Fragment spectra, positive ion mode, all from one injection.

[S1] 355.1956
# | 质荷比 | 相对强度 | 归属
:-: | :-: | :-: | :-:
1 | 57.0705 | 11.9 | C4H9+
2 | 67.0549 | 7.6 | C5H7+
3 | 69.0704 | 4.2 | C5H9+
4 | 71.0861 | 5.1 | C5H11+
5 | 73.0289 | 100.0 | C3H5O2+
6 | 79.0547 | 3.9 | 
7 | 81.0703 | 9.1 | C6H9+
8 | 83.0861 | 4.3 | C6H11+
9 | 89.0601 | 73.2 | C4H9O2+
10 | 91.0538 | 7.2 | C7H7+
11 | 95.0858 | 9.5 | C7H11+
12 | 105.0700 | 4.0 | 
13 | 109.1014 | 6.0 | C8H13+
14 | 133.0858 | 40.8 | 
15 | 177.1120 | 8.5 | 
16 | 245.2257 | 4.9 | 
17 | 263.2369 | 4.3 | 
18 | 327.1991 | 7.4 | 
Assignment: C15H31O9+; most likely C15H30O9 as [M+H]+. No structure assigned. Estimated probability 0.94. tR 0.1 min.
Structure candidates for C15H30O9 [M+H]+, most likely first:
- O=COCCOCCOCCOCCOCCOCCOCCO (in silico): 0.22
- not listed: 0.78

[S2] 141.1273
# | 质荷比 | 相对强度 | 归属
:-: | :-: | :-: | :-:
1 | 53.0393 | 9.0 | C4H5+
2 | 55.0548 | 29.7 | C4H7+
3 | 57.0342 | 16.6 | C3H5O+
4 | 57.0706 | 32.8 | C4H9+
5 | 67.0548 | 100.0 | C5H7+
6 | 71.0497 | 52.6 | C4H7O+
7 | 71.0860 | 49.7 | C5H11+
8 | 79.0547 | 17.8 | C6H7+
9 | 81.0341 | 22.5 | 
10 | 81.0703 | 97.3 | C6H9+
11 | 85.0291 | 13.8 | 
12 | 85.0653 | 24.2 | C5H9O+
13 | 95.0131 | 15.2 | 
14 | 95.0494 | 42.8 | 
15 | 95.0858 | 48.4 | C7H11+
16 | 99.0808 | 14.7 | C6H11O+
17 | 113.0233 | 19.6 | 
18 | 141.1270 | 23.5 | C9H17O+ (precursor)
Assignment: C9H17O+; most likely C9H16O as [M+H]+. No structure assigned. Estimated probability 0.92. tR 0.2 min.
Structure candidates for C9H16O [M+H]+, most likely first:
- 1-Nonen-4-one, C=CCC(=O)CCCCC: 0.19
- 5-methyloct-2-en-4-one, CC=CC(=O)C(C)CCC: 0.04
- not listed: 0.77

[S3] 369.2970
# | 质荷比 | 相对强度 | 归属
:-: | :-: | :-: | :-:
1 | 67.0548 | 7.7 | C5H7+
2 | 69.0705 | 6.1 | C5H9+
3 | 81.0703 | 16.0 | C6H9+
4 | 83.0860 | 6.4 | C6H11+
5 | 93.0702 | 6.9 | C7H9+
6 | 95.0859 | 18.1 | C7H11+
7 | 97.1015 | 4.7 | C7H13+
8 | 105.0702 | 8.2 | C8H9+
9 | 107.0858 | 6.7 | C8H11+
10 | 109.1014 | 12.0 | C8H13+
11 | 119.0855 | 6.2 | C9H11+
12 | 123.1169 | 4.7 | C9H15+
13 | 133.1011 | 5.8 | 
14 | 135.1168 | 10.5 | C10H15+
15 | 147.1167 | 19.3 | C11H15+
16 | 161.1323 | 13.9 | C12H17+
17 | 175.1477 | 5.5 | C13H19+
18 | 369.2968 | 100.0 | C20H42NaO4+ (precursor)
Assignment: C20H42NaO4+ fits the precursor and fragments; [M+Na]+ of C20H42O4. Structure not assigned. tR 0.4 min.

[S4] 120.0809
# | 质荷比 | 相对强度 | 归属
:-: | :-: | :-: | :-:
1 | 53.0393 | 0.9 | 
2 | 56.0502 | 2.5 | C3H6N+
3 | 74.0605 | 4.2 | 
4 | 79.0546 | 0.7 | 
5 | 91.0546 | 4.9 | C7H7+
6 | 92.0497 | 0.8 | 
7 | 93.0702 | 10.9 | C7H9+
8 | 95.0495 | 1.9 | 
9 | 102.0552 | 0.9 | 
10 | 102.0915 | 0.9 | 
11 | 103.0545 | 48.9 | C8H7+
12 | 105.0448 | 0.6 | 
13 | 113.9641 | 1.0 | 
14 | 118.0652 | 1.4 | 
15 | 120.0808 | 100.0 | C8H10N+ (precursor)
Assignment: The ion is C8H10N+. Estimated probability 1.00. tR 0.5 min.

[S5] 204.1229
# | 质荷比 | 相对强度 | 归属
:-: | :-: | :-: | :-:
1 | 57.0342 | 1.1 | C3H5O+
2 | 60.0814 | 12.8 | C3H10N+ protonated trimethylamine
3 | 84.0448 | 4.0 | 
4 | 84.0812 | 1.8 | C5H10N+
5 | 85.0288 | 100.0 | C4H5O2+ acylcarnitine marker
6 | 90.0552 | 1.6 | 
7 | 101.0253 | 2.0 | 
8 | 112.1122 | 3.1 | 
9 | 113.1155 | 4.8 | 
10 | 126.0549 | 3.5 | 
11 | 129.1386 | 2.0 | 
12 | 130.1421 | 3.2 | 
13 | 138.0549 | 3.2 | 
14 | 144.0655 | 1.4 | 
15 | 144.1017 | 3.2 | C7H14NO2+
16 | 145.0494 | 9.3 | C6H9O4+
17 | 180.9810 | 1.2 | 
18 | 204.1227 | 30.2 | C9H18NO4+ (precursor)
Assignment: [M+H]+, C9H17NO4, CC(=O)OC(CC(=O)[O-])C[N+](C)(C)C, Acetylcarnitine [level 2] Shorthand CAR 2:0. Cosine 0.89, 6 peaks. tR 0.6 min.

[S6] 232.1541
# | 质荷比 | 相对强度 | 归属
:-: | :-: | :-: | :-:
1 | 57.0342 | 1.4 | 
2 | 60.0814 | 8.6 | C3H10N+
3 | 85.0288 | 100.0 | C4H5O2+
4 | 144.1018 | 2.0 | 
5 | 173.0807 | 10.7 | C8H13O4+
6 | 232.1539 | 32.5 | C11H22NO4+ (precursor)
Assignment: Lipid: CAR 4:0 (C11H21NO4, [M+H]+). tR 0.7 min.

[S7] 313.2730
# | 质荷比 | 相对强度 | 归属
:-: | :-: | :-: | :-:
1 | 55.0548 | 8.3 | C4H7+
2 | 57.0343 | 15.1 | C3H5O+
3 | 57.0705 | 48.7 | C4H9+
4 | 67.0548 | 9.1 | C5H7+
5 | 69.0704 | 11.3 | C5H9+
6 | 71.0861 | 30.5 | C5H11+
7 | 81.0703 | 13.8 | C6H9+
8 | 83.0859 | 9.3 | C6H11+
9 | 85.1017 | 19.2 | C6H13+
10 | 91.0546 | 32.1 | C7H7+
11 | 95.0860 | 22.6 | C7H11+
12 | 109.1013 | 8.3 | C8H13+
13 | 117.0398 | 7.8 | 
14 | 149.0230 | 10.6 | 
15 | 156.9743 | 3.8 | 
16 | 200.2369 | 3.7 | 
17 | 266.9730 | 8.7 | 
18 | 313.2723 | 100.0 | C19H37O3+ (precursor)
Assignment: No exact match. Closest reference: MG 12:0 ([M+H-H2O]+ 257.2111), shifted by +56.0626 (+C4H8). Ion formula C19H37O3+. Treat the relationship as a lead only. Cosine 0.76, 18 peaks. tR 0.8 min.

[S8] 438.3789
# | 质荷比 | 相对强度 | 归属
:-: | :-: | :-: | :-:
1 | 57.0706 | 3.9 | 
2 | 89.0601 | 100.0 | 
3 | 92.0241 | 2.3 | 
4 | 114.8901 | 2.7 | 
5 | 133.0859 | 35.8 | 
6 | 177.1120 | 5.0 | 
7 | 184.0732 | 3.3 | 
8 | 200.2371 | 54.3 | C13H30N+
9 | 239.1482 | 88.2 | 
10 | 265.0042 | 4.7 | 
11 | 381.3665 | 3.0 | 
12 | 385.7999 | 2.9 | 
13 | 432.9005 | 3.3 | 
Assignment: The ion is C23H52NO6+. Class: Organooxygen compounds. Estimated probability 0.96. tR 1.1 min.

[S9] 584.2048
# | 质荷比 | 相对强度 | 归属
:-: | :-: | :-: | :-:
1 | 71.0609 | 8.2 | C3H7N2+
2 | 77.0060 | 8.6 | C2H5OS+
3 | 84.0448 | 5.6 | C4H6NO+
4 | 118.0322 | 25.3 | C4H8NOS+
5 | 130.0322 | 8.1 | C5H8NOS+
6 | 130.0498 | 6.8 | C5H8NO3+
7 | 131.0451 | 12.4 | C4H7N2O3+
8 | 147.0585 | 51.5 | C5H11N2OS+
9 | 149.0742 | 20.9 | C5H13N2OS+
10 | 177.0327 | 24.7 | C5H9N2O3S+
11 | 181.0458 | 5.9 | 
12 | 185.0379 | 14.3 | 
13 | 231.0429 | 33.5 | 
14 | 325.0990 | 100.0 | 
15 | 436.1312 | 7.2 | 
16 | 437.1520 | 8.9 | 
17 | 454.1417 | 26.3 | 
18 | 566.1942 | 7.3 | C21H36N5O9S2+
Assignment: C21H38N5O10S2+; most likely C21H37N5O10S2 as [M+H]+. No structure assigned. Estimated probability 0.93. tR 2.0 min.
Structure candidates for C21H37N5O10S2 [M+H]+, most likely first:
- CC(C)(CO)C(O)C(=O)NCCC(=O)NCCSSCC(NC(=O)CCC(N)C(=O)O)C(=O)NCC(=O)O (in silico): 0.23
- not listed: 0.77

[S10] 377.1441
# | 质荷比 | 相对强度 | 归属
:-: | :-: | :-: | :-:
1 | 57.0341 | 4.9 | C3H5O+
2 | 69.0341 | 9.3 | C4H5O+
3 | 70.0657 | 1.9 | 
4 | 71.0497 | 2.2 | C4H7O+
5 | 75.0446 | 2.3 | C3H7O2+
6 | 81.0338 | 2.5 | C5H5O+
7 | 89.0601 | 18.7 | 
8 | 99.0445 | 2.8 | C5H7O2+
9 | 133.0859 | 8.2 | 
10 | 172.0867 | 17.4 | C10H10N3+
11 | 195.1225 | 16.7 | 
12 | 198.0657 | 2.9 | C11H8N3O+
13 | 200.0812 | 1.8 | C11H10N3O+
14 | 216.0764 | 10.7 | C11H10N3O2+
15 | 243.0871 | 44.1 | 
16 | 319.1353 | 9.5 | 
17 | 359.1327 | 2.4 | 
18 | 377.1433 | 100.0 | C17H21N4O6+ (precursor)
Assignment: C17H20N4O6, [M+H]+: Riboflavin or an isomer (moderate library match). Cc1cc2nc3c(=O)[nH]c(=O)nc-3n(CC(O)C(O)C(O)CO)c2cc1C. (Organoheterocyclic compounds > Pteridines and derivatives). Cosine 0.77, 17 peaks. tR 2.1 min.

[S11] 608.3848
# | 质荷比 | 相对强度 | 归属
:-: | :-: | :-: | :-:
1 | 70.0656 | 2.5 | 
2 | 73.0651 | 2.0 | 
3 | 84.0809 | 2.1 | 
4 | 86.0969 | 5.1 | 
5 | 87.0444 | 15.1 | C4H7O2+
6 | 89.0600 | 100.0 | C4H9O2+
7 | 104.1074 | 4.4 | 
8 | 110.0715 | 4.4 | 
9 | 124.9995 | 2.3 | 
10 | 131.0701 | 4.0 | 
11 | 133.0858 | 63.3 | 
12 | 175.0957 | 2.9 | 
13 | 177.1119 | 22.7 | 
14 | 184.0731 | 7.2 | 
15 | 221.1380 | 4.3 | C10H21O5+
16 | 283.1735 | 2.3 | 
17 | 591.3574 | 6.3 | C26H55O14+
18 | 608.3781 | 4.2 | 
Assignment: The ion is C26H58NO14+. Class: Organooxygen compounds. Estimated probability 0.99. tR 2.4 min.

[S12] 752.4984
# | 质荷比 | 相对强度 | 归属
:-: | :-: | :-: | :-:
1 | 55.0549 | 7.4 | C4H7+
2 | 57.0706 | 11.1 | C4H9+
3 | 70.0657 | 8.3 | 
4 | 73.0653 | 7.1 | C4H9O+
5 | 83.0860 | 5.1 | C6H11+
6 | 84.0812 | 5.5 | 
7 | 86.0968 | 4.2 | 
8 | 87.0445 | 13.4 | C4H7O2+
9 | 89.0601 | 100.0 | C4H9O2+
10 | 101.0964 | 8.8 | C6H13O+
11 | 110.0715 | 6.1 | 
12 | 117.0911 | 8.1 | C6H13O2+
13 | 129.1023 | 3.2 | 
14 | 131.0703 | 3.9 | 
15 | 133.0859 | 45.1 | 
16 | 145.1222 | 16.2 | C8H17O2+
17 | 177.1120 | 17.4 | 
18 | 189.1483 | 8.6 | C10H21O3+
Assignment: C34H74NO16+; most likely C34H70O16 as [M+NH4]+. No structure assigned. Class: Organooxygen compounds. Estimated probability 0.94. tR 2.5 min.
Structure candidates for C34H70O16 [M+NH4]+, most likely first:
- CCCCOCCOCCOCCOCCOCCOCCOCCOCCOCCOCCOCCOCCOCCOCCOCCO: 0.48
- CC(C)COCCOCCOCCOCCOCCOCCOCCOCCOCCOCCOCCOCCOCCOCCOCCO: 0.05
- not listed: 0.47

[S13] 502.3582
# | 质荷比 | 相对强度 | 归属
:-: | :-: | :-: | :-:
1 | 55.0549 | 7.6 | C4H7+
2 | 69.0704 | 3.4 | 
3 | 71.0861 | 30.4 | C5H11+
4 | 73.0653 | 5.9 | C4H9O+
5 | 87.0444 | 6.1 | C4H7O2+
6 | 89.0601 | 100.0 | C4H9O2+
7 | 115.1118 | 7.3 | C7H15O+
8 | 117.0910 | 6.2 | C6H13O2+
9 | 133.0859 | 45.0 | 
10 | 159.1378 | 17.8 | C9H19O2+
11 | 177.1120 | 17.2 | 
12 | 203.1639 | 9.3 | C11H23O3+
13 | 221.1379 | 4.9 | C10H21O5+
14 | 283.1734 | 1.7 | 
15 | 371.2264 | 1.5 | 
16 | 415.2538 | 4.1 | C18H39O10+
17 | 485.3314 | 11.7 | C23H49O10+
18 | 502.3611 | 3.0 | C23H52NO10+ (precursor)
Assignment: C23H52NO10+; most likely C23H48O10 as [M+NH4]+. No structure assigned. Class: Organooxygen compounds. Estimated probability 0.99. tR 2.5 min.
Structure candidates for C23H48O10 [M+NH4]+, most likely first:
- CCCCCOCCOCCOCCOCCOCCOCCOCCOCCOCCO: 0.34
- CC(C)CCOCCOCCOCCOCCOCCOCCOCCOCCOCCO: 0.15
- CCC(C)COCCOCCOCCOCCOCCOCCOCCOCCOCCO: 0.11
- not listed: 0.40

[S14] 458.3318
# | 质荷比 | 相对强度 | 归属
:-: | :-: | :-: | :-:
1 | 55.0549 | 7.3 | C4H7+
2 | 69.0704 | 3.8 | 
3 | 71.0861 | 27.4 | C5H11+
4 | 73.0289 | 7.1 | C3H5O2+
5 | 73.0653 | 6.3 | C4H9O+
6 | 87.0444 | 8.3 | C4H7O2+
7 | 89.0601 | 100.0 | C4H9O2+
8 | 97.1015 | 2.1 | 
9 | 115.1118 | 5.4 | C7H15O+
10 | 117.0911 | 4.4 | C6H13O2+
11 | 133.0859 | 40.4 | 
12 | 159.1378 | 13.2 | C9H19O2+
13 | 177.1119 | 15.8 | 
14 | 203.1639 | 7.0 | C11H23O3+
15 | 221.1381 | 3.9 | 
16 | 283.1746 | 2.4 | 
17 | 371.2263 | 4.6 | 
18 | 441.3051 | 11.2 | C21H45O9+
Assignment: C21H48NO9+; most likely C21H44O9 as [M+NH4]+. No structure assigned. Class: Organooxygen compounds. Estimated probability 0.96. tR 2.5 min.
Structure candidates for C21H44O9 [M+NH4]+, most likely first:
- CCCCOCC(C)OCCOCCOCCOCCOCCOCCOCCO (in silico): 0.10
- CCCCCOCCOCCOCCOCCOCCOCCOCCOCCO: 0.10
- CCC(C)COCCOCCOCCOCCOCCOCCOCCOCCO: 0.06
- CC(C)CCOCCOCCOCCOCCOCCOCCOCCOCCO: 0.05
- not listed: 0.69

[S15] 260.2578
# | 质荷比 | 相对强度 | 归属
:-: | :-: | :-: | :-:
1 | 55.0549 | 29.8 | C4H7+
2 | 57.0705 | 10.2 | C4H9+
3 | 58.0658 | 16.0 | C3H8N+
4 | 62.0607 | 2.4 | C2H8NO+
5 | 69.0704 | 47.9 | C5H9+
6 | 70.0657 | 5.4 | C4H8N+
7 | 71.0861 | 7.1 | C5H11+
8 | 83.0859 | 31.0 | C6H11+
9 | 85.1016 | 6.7 | C6H13+
10 | 88.0761 | 19.3 | C4H10NO+
11 | 97.1015 | 36.3 | C7H13+
12 | 106.0865 | 28.7 | C4H12NO2+
13 | 111.1170 | 20.5 | C8H15+
14 | 125.1324 | 3.4 | C9H17+
15 | 199.1690 | 6.1 | 
16 | 199.2055 | 7.7 | C13H27O+
17 | 228.2318 | 7.5 | C14H30NO+
18 | 260.2578 | 100.0 | C15H34NO2+ (precursor)
Assignment: The ion is C15H34NO2+. Estimated probability 0.99. tR 2.6 min.

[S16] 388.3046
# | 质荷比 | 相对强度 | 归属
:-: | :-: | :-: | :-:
1 | 55.0550 | 2.1 | 
2 | 57.0342 | 2.1 | 
3 | 60.0814 | 11.1 | C3H10N+
4 | 69.0704 | 3.3 | 
5 | 83.0858 | 1.3 | 
6 | 85.0288 | 100.0 | C4H5O2+
7 | 89.0600 | 3.6 | 
8 | 103.0393 | 2.0 | 
9 | 133.0859 | 2.2 | 
10 | 144.1017 | 3.0 | 
11 | 145.0493 | 3.5 | 
12 | 311.2210 | 1.6 | 
13 | 329.2306 | 1.1 | 
14 | 388.3048 | 61.1 | C21H42NO5+ (precursor)
Assignment: Fragments are those of a acylcarnitine. Mass fits CAR 14:0;O, C21H41NO5, as [M+H]+. tR 2.6 min.

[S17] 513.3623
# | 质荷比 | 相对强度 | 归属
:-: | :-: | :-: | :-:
1 | 55.0549 | 2.1 | 
2 | 57.0705 | 59.1 | C4H9+
3 | 69.0704 | 2.2 | 
4 | 73.0653 | 6.3 | C4H9O+
5 | 87.0444 | 6.2 | C4H7O2+
6 | 89.0600 | 100.0 | C4H9O2+
7 | 97.1014 | 1.6 | 
8 | 99.1172 | 4.1 | C7H15+
9 | 107.0706 | 1.5 | 
10 | 117.0909 | 4.7 | C6H13O2+
11 | 130.0860 | 2.1 | 
12 | 131.0703 | 1.4 | 
13 | 133.0858 | 43.6 | 
14 | 143.1427 | 3.1 | 
15 | 177.1118 | 10.8 | 
16 | 187.1689 | 6.3 | C11H23O2+
17 | 221.1384 | 1.9 | 
18 | 231.1944 | 2.1 | 
Assignment: The ion is C25H53O10+. This ion alone may not settle the call. Estimated probability 0.95. tR 2.7 min.

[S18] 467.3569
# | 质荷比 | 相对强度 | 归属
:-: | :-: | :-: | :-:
1 | 55.0550 | 2.6 | 
2 | 57.0706 | 19.1 | C4H9+
3 | 69.0705 | 2.6 | 
4 | 71.0861 | 17.7 | C5H11+
5 | 73.0653 | 4.8 | C4H9O+
6 | 83.0860 | 3.4 | 
7 | 85.0288 | 3.2 | 
8 | 85.1016 | 17.8 | C6H13+
9 | 87.0444 | 3.7 | 
10 | 89.0601 | 100.0 | C4H9O2+
11 | 117.0910 | 2.8 | 
12 | 133.0859 | 48.7 | 
13 | 177.1119 | 12.8 | 
14 | 229.2159 | 2.5 | 
15 | 239.1486 | 3.4 | 
16 | 283.1744 | 6.0 | C12H27O7+
17 | 327.2005 | 6.4 | C14H31O8+
18 | 467.3569 | 3.5 | C24H51O8+ (precursor)
Assignment: C24H51O8+; most likely C24H50O8 as [M+H]+. No structure assigned. Class: Organooxygen compounds. Estimated probability 0.96. tR 2.9 min.
Structure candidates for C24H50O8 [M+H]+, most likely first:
- CCCCCCCCCCOCCOCCOCCOCCOCCOCCOCCO: 0.47
- not listed: 0.53

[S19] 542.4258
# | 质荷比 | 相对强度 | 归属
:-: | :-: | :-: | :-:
1 | 57.0706 | 10.1 | C4H9+
2 | 71.0861 | 6.3 | C5H11+
3 | 73.0652 | 3.0 | C4H9O+
4 | 85.1016 | 6.3 | C6H13+
5 | 87.0445 | 5.2 | C4H7O2+
6 | 89.0601 | 100.0 | C4H9O2+
7 | 117.0911 | 2.3 | C6H13O2+
8 | 130.0859 | 1.8 | 
9 | 133.0859 | 58.3 | 
10 | 177.1119 | 24.1 | 
11 | 221.1378 | 4.2 | C10H21O5+
12 | 239.1482 | 1.9 | 
13 | 243.2318 | 3.1 | C15H31O2+
14 | 283.1747 | 4.1 | C12H27O7+
15 | 327.2006 | 5.1 | C14H31O8+
16 | 371.2267 | 39.3 | C16H35O9+
17 | 525.3989 | 3.9 | C27H57O9+
18 | 542.4245 | 2.4 | C27H60NO9+ (precursor)
Assignment: Level 3: related to the [M+NH4]+ ion of Polidocanol, CCCCCCCCCCCCOCCOCCOCCOCCOCCOCCOCCOCCOCCO, with -C3H6O (-58.0419 Da). That gives C27H56O9 ([M+NH4]+). Treat the relationship as a lead only. tR 2.9 min.

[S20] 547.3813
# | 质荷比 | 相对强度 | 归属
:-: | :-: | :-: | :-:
1 | 70.0046 | 0.6 | 
2 | 73.0654 | 1.0 | 
3 | 87.0445 | 5.6 | C4H7O2+
4 | 89.0601 | 46.6 | C4H9O2+
5 | 117.0912 | 0.5 | 
6 | 130.0862 | 0.7 | 
7 | 131.0702 | 1.6 | 
8 | 133.0859 | 24.9 | 
9 | 175.0958 | 0.7 | 
10 | 177.1120 | 6.4 | 
11 | 184.0734 | 0.6 | 
12 | 221.1382 | 0.8 | 
13 | 393.2103 | 0.8 | 
14 | 547.3815 | 100.0 | C27H56NaO9+ (precursor)
Assignment: C27H56NaO9+; most likely C27H56O9 as [M+Na]+. No structure assigned. Class: Organooxygen compounds. This ion alone may not settle the call. Estimated probability 0.91. tR 2.9 min.

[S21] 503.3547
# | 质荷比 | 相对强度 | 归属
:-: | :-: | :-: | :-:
1 | 73.0653 | 1.7 | 
2 | 87.0444 | 10.4 | C4H7O2+
3 | 89.0601 | 100.0 | C4H9O2+
4 | 130.0863 | 2.0 | 
5 | 131.0702 | 2.6 | 
6 | 133.0858 | 53.7 | 
7 | 175.0964 | 1.5 | 
8 | 177.1119 | 13.5 | 
9 | 221.1381 | 1.6 | 
10 | 503.3559 | 20.7 | C25H52NaO8+ (precursor)
Assignment: C25H52NaO8+; most likely C25H52O8 as [M+Na]+. No structure assigned. Class: Organooxygen compounds. This ion alone may not settle the call. Estimated probability 0.91. tR 2.9 min.

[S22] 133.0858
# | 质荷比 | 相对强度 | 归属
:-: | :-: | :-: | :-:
1 | 89.0601 | 100.0 | C4H9O2+
2 | 90.0553 | 10.5 | 
3 | 91.0540 | 3.1 | 
4 | 91.0589 | 21.5 | 
5 | 105.0702 | 8.7 | 
6 | 110.0567 | 1.6 | 
7 | 121.1158 | 1.7 | 
8 | 130.0868 | 1.6 | 
Assignment: The ion is C6H13O3+. Possibly formed in the source. Estimated probability 0.95. tR 3.1 min.

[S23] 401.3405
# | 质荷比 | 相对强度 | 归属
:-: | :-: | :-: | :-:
1 | 57.0706 | 4.6 | C4H9+
2 | 67.0548 | 5.4 | C5H7+
3 | 69.0704 | 7.0 | C5H9+
4 | 79.0547 | 4.7 | C6H7+
5 | 81.0703 | 19.5 | C6H9+
6 | 83.0859 | 4.6 | C6H11+
7 | 93.0702 | 6.1 | C7H9+
8 | 95.0858 | 21.6 | C7H11+
9 | 105.0701 | 4.7 | C8H9+
10 | 107.0857 | 6.9 | C8H11+
11 | 109.1013 | 7.1 | C8H13+
12 | 135.1168 | 4.4 | C10H15+
13 | 145.1010 | 4.5 | C11H13+
14 | 157.1010 | 5.3 | C12H13+
15 | 159.1166 | 5.5 | C12H15+
16 | 175.1116 | 6.6 | C12H15O+
17 | 383.3301 | 6.8 | C27H43O+
18 | 401.3406 | 100.0 | C27H45O2+ (precursor)
Assignment: C27H45O2+; most likely C27H44O2 as [M+H]+. No structure assigned. Class: Steroids and steroid derivatives. Estimated probability 0.93. tR 3.3 min.
Structure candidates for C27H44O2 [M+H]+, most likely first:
- 7-Oxocholesterol, CC(C)CCCC(C)C1CCC2C3C(=O)C=C4CC(O)CCC4(C)C3CCC12C: 0.30
- 7-Dehydrocholesterol 5,6-oxide, CC(C)CCCC(C)C1CCC2C3=CC4OC45CC(O)CCC5(C)C3CCC21C: 0.08
- C=C1CC(O)C(O)CC1=CC=C1CCCC2(C)C1CCC2C(C)CCCC(C)C: 0.06
- alfacalcidol, C=C1C(=CC=C2CCCC3(C)C2CCC3C(C)CCCC(C)C)CC(O)CC1O: 0.06
- CC(C)CCCC(C)C1CCC2C3CC(=O)C4C(=O)CCCC4(C)C3CCC12C: 0.04
- not listed: 0.46

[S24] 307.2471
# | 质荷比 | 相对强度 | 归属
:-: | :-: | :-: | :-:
1 | 57.0706 | 37.4 | C4H9+
2 | 69.0704 | 4.9 | C5H9+
3 | 71.0861 | 42.2 | C5H11+
4 | 73.0655 | 3.5 | 
5 | 87.0445 | 2.3 | 
6 | 89.0601 | 100.0 | C4H9O2+
7 | 107.0706 | 4.4 | C4H11O3+
8 | 113.1326 | 1.9 | 
9 | 130.0860 | 4.6 | 
10 | 133.0859 | 31.9 | 
11 | 151.0962 | 4.4 | C6H15O4+
12 | 177.1121 | 8.1 | 
13 | 195.1226 | 26.1 | C8H19O5+
14 | 201.1849 | 3.3 | 
15 | 307.2462 | 9.7 | C16H35O5+ (precursor)
Assignment: The ion is C16H35O5+. Class: Organooxygen compounds. Estimated probability 1.00. tR 3.8 min.

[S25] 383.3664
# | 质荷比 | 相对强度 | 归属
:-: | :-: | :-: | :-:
1 | 57.0706 | 23.4 | C4H9+
2 | 67.0548 | 25.2 | C5H7+
3 | 69.0704 | 19.7 | C5H9+
4 | 81.0703 | 53.4 | C6H9+
5 | 83.0859 | 24.9 | C6H11+
6 | 93.0703 | 25.8 | C7H9+
7 | 95.0858 | 49.5 | C7H11+
8 | 105.0701 | 25.6 | C8H9+
9 | 107.0857 | 24.0 | C8H11+
10 | 109.1013 | 42.4 | C8H13+
11 | 119.0855 | 26.9 | C9H11+
12 | 121.1012 | 17.4 | C9H13+
13 | 133.1011 | 21.3 | 
14 | 135.1168 | 36.6 | C10H15+
15 | 147.1167 | 58.1 | C11H15+
16 | 149.1324 | 17.4 | C11H17+
17 | 161.1322 | 43.5 | C12H17+
18 | 383.3659 | 100.0 | C28H47+ (precursor)
Assignment: The ion is C28H47+. Class: Steroids and steroid derivatives. Estimated probability 1.00. tR 3.9 min.
Structure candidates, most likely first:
- Campesterol, CC(C)C(C)CCC(C)C1CCC2C3CC=C4CC(O)CCC4(C)C3CCC12C as [M+H-H2O]+: 0.26
- 6alpha-hydroxycampestanol, CC(C)C(C)CCC(C)C1CCC2C3CC(O)C4CC(O)CCC4(C)C3CCC12C as [M+H-2H2O]+: 0.04
- not listed: 0.70

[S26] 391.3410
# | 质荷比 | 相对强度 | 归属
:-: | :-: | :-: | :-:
1 | 57.0706 | 15.6 | C4H9+
2 | 71.0861 | 16.8 | C5H11+
3 | 81.0703 | 3.7 | 
4 | 82.0656 | 3.2 | 
5 | 86.0968 | 9.4 | 
6 | 89.0601 | 100.0 | 
7 | 107.0705 | 5.4 | C4H11O3+
8 | 121.0282 | 3.4 | 
9 | 124.9999 | 6.3 | 
10 | 130.0864 | 3.2 | 
11 | 133.0859 | 36.5 | 
12 | 149.0232 | 94.2 | 
13 | 151.0962 | 7.8 | C6H15O4+
14 | 167.0335 | 8.5 | 
15 | 177.1118 | 8.9 | 
16 | 184.0732 | 25.9 | 
17 | 195.1226 | 77.8 | C8H19O5+
18 | 262.2524 | 10.4 | 
Assignment: C22H47O5+; most likely C22H46O5 as [M+H]+. No structure assigned. Estimated probability 0.95. tR 4.3 min.
Structure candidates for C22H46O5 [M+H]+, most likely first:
- 2-[2-[2-(2-tetradecoxyethoxy)ethoxy]ethoxy]ethanol, CCCCCCCCCCCCCCOCCOCCOCCOCCO: 0.57
- not listed: 0.43

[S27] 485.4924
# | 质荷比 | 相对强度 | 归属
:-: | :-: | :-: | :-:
1 | 55.0549 | 1.1 | 
2 | 57.0706 | 2.2 | 
3 | 71.0860 | 1.7 | 
4 | 89.0601 | 59.9 | 
5 | 107.0705 | 100.0 | C4H11O3+
6 | 121.9664 | 1.8 | 
7 | 130.0863 | 3.9 | 
8 | 268.2594 | 1.1 | 
9 | 441.4887 | 1.1 | 
Assignment: Level 4: C31H64O3 | [M+H]+. tR 5.4 min.

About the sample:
Organism: Mus musculus infected with Trypanosoma cruzi
Acquired on: q-exactive plus
Sample: treatment: Trypanosoma cruzi infection; health: chronic Chagas disease; material: left ventricle, outer wall
Study: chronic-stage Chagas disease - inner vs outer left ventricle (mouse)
